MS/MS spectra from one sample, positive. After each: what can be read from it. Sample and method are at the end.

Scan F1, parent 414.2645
m/z 157.955 (0.04); 164.021 (0.05); 200.071 (1.00) = C12H10NO2+; 242.117 (0.08) = C15H16NO2+; 293.039 (0.04); 378.244 (0.16) = C25H32NO2+ loss of 2 H2O; 385.809 (0.05); 396.255 (0.66) = C25H34NO3+ loss of H2O; 414.263 (0.14) = precursor
ID: Likely formula C25H35NO4 ([M+H]+, ion C25H36NO4+). Retention time: 6.0 min.

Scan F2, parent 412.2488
m/z 109.102 (0.02); 146.060 (0.03); 188.070 (0.04) = C11H10NO2+; 190.138 (0.02); 200.071 (1.00) = C12H10NO2+; 214.086 (0.06) = C13H12NO2+; 228.101 (0.03); 284.129 (0.11); 339.933 (0.02); 369.971 (0.02); 394.238 (0.28) = C25H32NO3+ loss of H2O; 412.249 (0.64) = precursor
ID: Likely formula C25H33NO4 ([M+H]+, ion C25H34NO4+). Retention time: 6.1 min.
Structure candidates for C25H33NO4 [M+H]+, most likely first: Aurachin P, CC(C)=CCCC(C)=CCCC(C)(O)C1Oc2c(c3ccccc3[n+]([O-])c2C)C1O: 0.38; not listed: 0.62

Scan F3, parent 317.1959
m/z 55.055 (0.07) = C4H7+; 55.986 (0.04); 68.903 (0.05); 83.049 (0.13) = C5H7O+; 83.086 (0.07) = C6H11+; 111.044 (0.11) = C6H7O2+; 113.060 (0.07) = C6H9O2+; 127.075 (0.08) = C7H11O2+; 155.070 (1.00) = C8H11O3+; 173.081 (0.13) = C8H13O4+; 261.132 (0.07) = C12H21O6+ loss of C4H8
ID: Tentative composition C16H29O6+. Retention time: 6.4 min.

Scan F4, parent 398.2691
m/z 81.070 (0.02); 200.071 (1.00) = C12H10NO2+; 214.086 (0.04) = C13H12NO2+; 228.102 (0.03); 242.117 (0.02); 380.258 (0.27) = C25H34NO2+ loss of H2O; 398.269 (0.81) = precursor
ID: Likely formula C25H35NO3 ([M+H]+, ion C25H36NO3+). Retention time: 7.9 min.

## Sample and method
Source given for the study: environmental samples
Acquired on: Q Exactive
Sample metadata: method: C18 reversed-phase, positive mode, Q Exactive DDA; material: soil
Data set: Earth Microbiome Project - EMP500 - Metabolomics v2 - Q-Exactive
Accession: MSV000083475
